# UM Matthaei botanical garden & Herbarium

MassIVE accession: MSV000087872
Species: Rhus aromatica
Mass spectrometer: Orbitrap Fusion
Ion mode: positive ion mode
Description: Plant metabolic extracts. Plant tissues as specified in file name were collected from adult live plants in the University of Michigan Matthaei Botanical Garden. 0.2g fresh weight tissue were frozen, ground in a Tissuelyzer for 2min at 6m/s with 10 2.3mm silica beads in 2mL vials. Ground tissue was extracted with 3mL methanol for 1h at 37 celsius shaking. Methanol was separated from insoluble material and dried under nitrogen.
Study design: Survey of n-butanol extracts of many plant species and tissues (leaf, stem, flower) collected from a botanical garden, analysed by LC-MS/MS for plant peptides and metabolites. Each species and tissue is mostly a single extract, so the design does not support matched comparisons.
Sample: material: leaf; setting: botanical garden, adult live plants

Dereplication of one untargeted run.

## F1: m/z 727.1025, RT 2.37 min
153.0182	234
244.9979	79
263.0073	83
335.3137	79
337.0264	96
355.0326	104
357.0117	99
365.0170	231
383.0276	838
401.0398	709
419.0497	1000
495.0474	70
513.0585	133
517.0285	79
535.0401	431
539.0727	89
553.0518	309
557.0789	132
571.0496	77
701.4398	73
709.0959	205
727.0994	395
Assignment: C21H26F3N4O21+ fits the precursor and fragments; [M+H]+ of C21H25F3N4O21. Structure not assigned.
Peak assignments: 153.0182 = C7H5O4+ | 709.0959 = C21H24F3N4O20+ loss of H2O | 727.0994 = C21H26F3N4O21+ precursor

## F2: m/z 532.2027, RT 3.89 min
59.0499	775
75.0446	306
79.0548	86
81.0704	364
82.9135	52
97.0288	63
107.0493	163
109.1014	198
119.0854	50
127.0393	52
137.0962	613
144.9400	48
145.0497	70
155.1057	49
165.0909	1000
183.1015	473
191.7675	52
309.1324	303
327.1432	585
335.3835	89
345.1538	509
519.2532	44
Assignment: Likely formula C23H30O13 ([M+NH4]+, ion C23H34NO13+).
Peak assignments: 59.0499 = C3H7O+ | 75.0446 = C3H7O2+ | 79.0548 = C6H7+ | 81.0704 = C6H9+ | 97.0288 = C5H5O2+ | 107.0493 = C7H7O+ | 109.1014 = C8H13+ | 119.0854 = C9H11+ | 127.0393 = C6H7O3+ | 137.0962 = C9H13O+ | 145.0497 = C6H9O4+ | 165.0909 = C10H13O2+ | 183.1015 = C10H15O3+
Ranked candidates for C23H30O13 [M+NH4]+: 11% CC(O)(CO)C1CC=C(C(=O)OCC2OC(Oc3c(O)cc(C(=O)O)cc3O)C(O)C(O)C2O)CC1 (in silico) | 4% CC(O)(CO)C1CC=C(C(=O)OCC2OC(Oc3cc(C(=O)O)cc(O)c3O)C(O)C(O)C2O)CC1 (in silico) | 85% other

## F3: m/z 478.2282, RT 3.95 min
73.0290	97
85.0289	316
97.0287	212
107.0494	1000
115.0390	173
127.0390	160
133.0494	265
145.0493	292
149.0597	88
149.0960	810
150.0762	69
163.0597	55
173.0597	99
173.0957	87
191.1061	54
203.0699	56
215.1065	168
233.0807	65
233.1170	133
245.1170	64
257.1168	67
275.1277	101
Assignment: [M+NH4]+ of C21H32O11: CC(CCc1ccc(O)cc1)OC1OC(COC2OCC(O)(CO)C2O)C(O)C(O)C1O, or an isomer much like it. Likely class: Fatty Acyls.
Peak assignments: 73.0290 = C3H5O2+ | 85.0289 = C4H5O2+ | 97.0287 = C5H5O2+ | 107.0494 = C7H7O+ | 115.0390 = C5H7O3+ | 127.0390 = C6H7O3+ | 133.0494 = C5H9O4+ | 145.0493 = C6H9O4+ | 149.0597 = C9H9O2+ | 149.0960 = C10H13O+ | 150.0762 = C5H12NO4+ | 163.0597 = C6H11O5+ | 173.0597 = C11H9O2+ | 173.0957 = C12H13O+ | 203.0699 = C12H11O3+ | 215.1065 = C14H15O2+ | 233.0807 = C13H13O4+ | 233.1170 = C14H17O3+ | 245.1170 = C15H17O3+
Ranked candidates for C21H32O11 [M+NH4]+: 20% CC(CCc1ccc(O)cc1)OC1OC(COC2OC(CO)C(O)C2O)C(O)C(O)C1O | 8% CC(CCc1ccc(O)cc1)OC1OC(COC2OCC(O)(CO)C2O)C(O)C(O)C1O | 7% CC(CCc1ccc(O)cc1)OC1OC(COC2OCC(O)C(O)C2O)C(O)C(O)C1O | 65% other

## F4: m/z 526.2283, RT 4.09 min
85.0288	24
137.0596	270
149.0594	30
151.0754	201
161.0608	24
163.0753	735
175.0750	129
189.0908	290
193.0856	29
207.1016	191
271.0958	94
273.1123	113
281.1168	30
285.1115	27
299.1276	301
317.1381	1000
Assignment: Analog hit: a known compound | COc1ccc(C2Oc3c(OC)cc(CCCO)cc3C2COC2OC(CO)C(O)C(O)C2O)cc1OC | [M+NH4]+ | delta -28.0313 | -C2H4. Formula C25H32O11, [M+NH4]+. The formula is firmer than the structure.
Peak assignments: 85.0288 = C4H5O2+ | 137.0596 = C8H9O2+ | 149.0594 = C9H9O2+ | 151.0754 = C9H11O2+ | 161.0608 = C10H9O2+ | 163.0753 = C10H11O2+ | 175.0750 = C11H11O2+ | 189.0908 = C12H13O2+ | 207.1016 = C12H15O3+ | 273.1123 = C16H17O4+ | 299.1276 = C18H19O4+ | 317.1381 = C18H21O5+

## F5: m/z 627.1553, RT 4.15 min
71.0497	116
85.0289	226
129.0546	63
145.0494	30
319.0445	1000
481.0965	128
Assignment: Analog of kaempferol-3-O-rutinoside (CC1OC(OCC2OC(Oc3c(-c4ccc(O)cc4)oc4cc(O)cc(O)c4c3=O)C(O)C(O)C2O)C(O)C(O)C1O); mass difference +31.9898, +O2. Ion C27H31O17+, neutral C27H30O17. Probably two more oxygens; the site is not known.
Peak assignments: 71.0497 = C4H7O+ | 85.0289 = C4H5O2+ | 129.0546 = C6H9O3+ | 145.0494 = C6H9O4+ | 319.0445 = C15H11O8+

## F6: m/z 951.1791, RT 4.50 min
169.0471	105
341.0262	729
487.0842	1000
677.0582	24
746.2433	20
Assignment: Composition C42H40NaO24+; not identified further.
Peak assignments: 169.0471 = C6H10NaO4+

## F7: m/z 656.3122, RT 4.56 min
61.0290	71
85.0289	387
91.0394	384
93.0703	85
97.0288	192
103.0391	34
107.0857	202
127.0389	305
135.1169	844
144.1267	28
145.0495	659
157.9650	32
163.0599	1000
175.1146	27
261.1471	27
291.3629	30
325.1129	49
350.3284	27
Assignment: Likely formula C28H46O16 ([M+NH4]+, ion C28H50NO16+). Likely class: Prenol lipids.
Peak assignments: 61.0290 = C2H5O2+ | 85.0289 = C4H5O2+ | 91.0394 = C3H7O3+ | 93.0703 = C7H9+ | 97.0288 = C5H5O2+ | 107.0857 = C8H11+ | 127.0389 = C6H7O3+ | 135.1169 = C10H15+ | 145.0495 = C6H9O4+ | 163.0599 = C6H11O5+ | 325.1129 = C12H21O10+

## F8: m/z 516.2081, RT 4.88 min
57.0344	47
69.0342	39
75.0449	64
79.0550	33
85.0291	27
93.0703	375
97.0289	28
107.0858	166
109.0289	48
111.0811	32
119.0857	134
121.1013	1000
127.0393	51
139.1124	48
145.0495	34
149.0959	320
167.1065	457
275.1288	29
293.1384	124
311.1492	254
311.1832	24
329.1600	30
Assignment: Likely formula C23H30O12 ([M+NH4]+, ion C23H34NO12+).
Peak assignments: 57.0344 = C3H5O+ | 75.0449 = C3H7O2+ | 93.0703 = C7H9+ | 107.0858 = C8H11+ | 109.0289 = C6H5O2+ | 119.0857 = C9H11+ | 121.1013 = C9H13+ | 127.0393 = C6H7O3+ | 139.1124 = C9H15O+ | 149.0959 = C10H13O+ | 167.1065 = C10H15O2+ | 293.1384 = C16H21O5+ | 311.1492 = C16H23O6+
Ranked candidates for C23H30O12 [M+NH4]+: 26% Eucaglobulin, CC(C)(O)C1CC=C(C(=O)OCC2OC(OC(=O)c3cc(O)c(O)c(O)c3)C(O)C(O)C2O)CC1 | 10% Eucalmaidin B, CC(C)(O)C1CC=C(C(=O)OCC2OC(Oc3c(O)cc(C(=O)O)cc3O)C(O)C(O)C2O)CC1 | 9% cypellocarpin A, CC(C)(O)C1CC=C(C(=O)OCC2OC(Oc3cc(C(=O)O)cc(O)c3O)C(O)C(O)C2O)CC1 | 55% other

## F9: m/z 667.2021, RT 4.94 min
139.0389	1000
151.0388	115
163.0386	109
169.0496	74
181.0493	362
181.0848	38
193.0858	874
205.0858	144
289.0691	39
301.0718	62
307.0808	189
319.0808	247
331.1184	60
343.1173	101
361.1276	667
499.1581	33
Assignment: Likely formula C34H34O14 ([M+H]+, ion C34H35O14+). Likely class: Flavonoids.
Peak assignments: 139.0389 = C7H7O3+ | 151.0388 = C8H7O3+ | 163.0386 = C9H7O3+ | 169.0496 = C8H9O4+ | 181.0493 = C9H9O4+ | 193.0858 = C11H13O3+ | 205.0858 = C12H13O3+ | 301.0718 = C16H13O6+ | 319.0808 = C16H15O7+ | 331.1184 = C18H19O6+ | 343.1173 = C19H19O6+

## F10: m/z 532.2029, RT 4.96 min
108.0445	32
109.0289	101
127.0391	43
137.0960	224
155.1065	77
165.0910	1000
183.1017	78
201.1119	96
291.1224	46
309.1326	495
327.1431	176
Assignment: Likely formula C23H30O13 ([M+NH4]+, ion C23H34NO13+).
Peak assignments: 109.0289 = C6H5O2+ | 127.0391 = C6H7O3+ | 137.0960 = C9H13O+ | 155.1065 = C9H15O2+ | 165.0910 = C10H13O2+ | 183.1017 = C10H15O3+ | 201.1119 = C10H17O4+ | 291.1224 = C16H19O5+

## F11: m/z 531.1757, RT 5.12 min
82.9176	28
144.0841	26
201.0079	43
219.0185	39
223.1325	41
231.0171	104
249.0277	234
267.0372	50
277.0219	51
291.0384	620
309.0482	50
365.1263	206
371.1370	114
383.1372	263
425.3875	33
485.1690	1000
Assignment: Not annotated.

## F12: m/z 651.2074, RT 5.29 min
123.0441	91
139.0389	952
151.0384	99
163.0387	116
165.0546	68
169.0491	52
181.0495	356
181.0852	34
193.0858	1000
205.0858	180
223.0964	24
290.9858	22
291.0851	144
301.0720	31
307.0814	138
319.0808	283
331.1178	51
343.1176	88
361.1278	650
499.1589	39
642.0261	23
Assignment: Likely formula C34H34O13 ([M+H]+, ion C34H35O13+).
Peak assignments: 123.0441 = C7H7O2+ | 139.0389 = C7H7O3+ | 151.0384 = C8H7O3+ | 163.0387 = C9H7O3+ | 165.0546 = C9H9O3+ | 169.0491 = C8H9O4+ | 181.0495 = C9H9O4+ | 193.0858 = C11H13O3+ | 205.0858 = C12H13O3+ | 307.0814 = C15H15O7+ | 319.0808 = C16H15O7+ | 331.1178 = C18H19O6+ | 343.1176 = C19H19O6+ | 361.1278 = C19H21O7+

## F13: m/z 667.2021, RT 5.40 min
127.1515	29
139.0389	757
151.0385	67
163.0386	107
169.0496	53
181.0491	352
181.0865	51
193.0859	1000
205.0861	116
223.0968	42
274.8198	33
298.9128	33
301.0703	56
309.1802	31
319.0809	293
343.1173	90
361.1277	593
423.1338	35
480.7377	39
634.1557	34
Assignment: Likely formula C34H34O14 ([M+H]+, ion C34H35O14+). Likely class: Flavonoids.
Peak assignments: 139.0389 = C7H7O3+ | 151.0385 = C8H7O3+ | 163.0386 = C9H7O3+ | 169.0496 = C8H9O4+ | 181.0491 = C9H9O4+ | 181.0865 = C10H13O3+ | 193.0859 = C11H13O3+ | 205.0861 = C12H13O3+ | 223.0968 = C12H15O4+ | 319.0809 = C16H15O7+ | 343.1173 = C19H19O6+

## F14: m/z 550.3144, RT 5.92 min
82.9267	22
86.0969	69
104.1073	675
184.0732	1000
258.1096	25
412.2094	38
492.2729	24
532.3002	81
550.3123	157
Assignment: Composition C26H49NO9P+; not identified further. Likely class: Glycerophospholipids.
Peak assignments: 86.0969 = C5H12N+ | 104.1073 = C5H14NO+ | 184.0732 = C5H15NO4P+ | 550.3123 = C26H49NO9P+ precursor

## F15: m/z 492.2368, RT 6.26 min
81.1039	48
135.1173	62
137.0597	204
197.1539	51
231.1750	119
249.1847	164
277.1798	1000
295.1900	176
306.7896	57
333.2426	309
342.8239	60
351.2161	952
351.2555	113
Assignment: Unassigned.

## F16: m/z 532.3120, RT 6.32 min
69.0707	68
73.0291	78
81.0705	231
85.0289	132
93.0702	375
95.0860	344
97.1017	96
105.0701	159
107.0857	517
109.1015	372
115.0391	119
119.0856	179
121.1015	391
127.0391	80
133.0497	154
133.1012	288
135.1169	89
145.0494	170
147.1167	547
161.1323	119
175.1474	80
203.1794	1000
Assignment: Likely formula C26H42O10 ([M+NH4]+, ion C26H46NO10+).
Peak assignments: 69.0707 = C5H9+ | 73.0291 = C3H5O2+ | 81.0705 = C6H9+ | 85.0289 = C4H5O2+ | 93.0702 = C7H9+ | 95.0860 = C7H11+ | 97.1017 = C7H13+ | 105.0701 = C8H9+ | 107.0857 = C8H11+ | 109.1015 = C8H13+ | 115.0391 = C5H7O3+ | 119.0856 = C9H11+ | 121.1015 = C9H13+ | 127.0391 = C6H7O3+ | 133.0497 = C5H9O4+ | 133.1012 = C10H13+ | 135.1169 = C10H15+ | 145.0494 = C6H9O4+ | 147.1167 = C11H15+ | 161.1323 = C12H17+ | 203.1794 = C15H23+

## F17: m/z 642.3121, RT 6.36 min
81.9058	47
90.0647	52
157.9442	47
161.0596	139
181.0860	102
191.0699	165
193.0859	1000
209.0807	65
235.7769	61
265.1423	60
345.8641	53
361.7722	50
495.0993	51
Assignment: Likely formula C31H44O13 ([M+NH4]+, ion C31H48NO13+).
Peak assignments: 161.0596 = C10H9O2+ | 181.0860 = C10H13O3+ | 191.0699 = C11H11O3+ | 193.0859 = C11H13O3+ | 209.0807 = C11H13O4+

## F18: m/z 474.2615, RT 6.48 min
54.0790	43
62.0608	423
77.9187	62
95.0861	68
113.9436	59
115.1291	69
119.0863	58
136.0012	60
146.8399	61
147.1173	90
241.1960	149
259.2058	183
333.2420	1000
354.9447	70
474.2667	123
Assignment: Lipid: LPE 18:4 (C23H40NO7P, [M+H]+).
Peak assignments: 62.0608 = C2H8NO+ | 95.0861 = C7H11+ | 119.0863 = C9H11+ | 147.1173 = C11H15+ | 241.1960 = C18H25+ | 259.2058 = C18H27O+ | 333.2420 = C21H33O3+ | 474.2667 = C23H41NO7P+ precursor

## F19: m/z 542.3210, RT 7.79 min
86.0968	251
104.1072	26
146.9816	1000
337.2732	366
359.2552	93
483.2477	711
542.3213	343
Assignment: Likely formula C26H50NO7P ([M+Na]+, ion C26H50NNaO7P+). Likely class: Glycerophospholipids.
Peak assignments: 86.0968 = C5H12N+ | 146.9816 = C2H5NaO4P+ | 337.2732 = C19H38NaO3+ | 483.2477 = C23H41NaO7P+ loss of C3H9N | 542.3213 = C26H50NNaO7P+ precursor

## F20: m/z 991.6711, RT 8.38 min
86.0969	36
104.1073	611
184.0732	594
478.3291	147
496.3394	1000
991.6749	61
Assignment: Composition C48H101N2O14P2+; not identified further. Likely class: Glycerophospholipids.
Peak assignments: 104.1073 = C5H14NO+ | 184.0732 = C5H15NO4P+ | 478.3291 = C24H49NO6P+ | 991.6749 = C48H101N2O14P2+ precursor
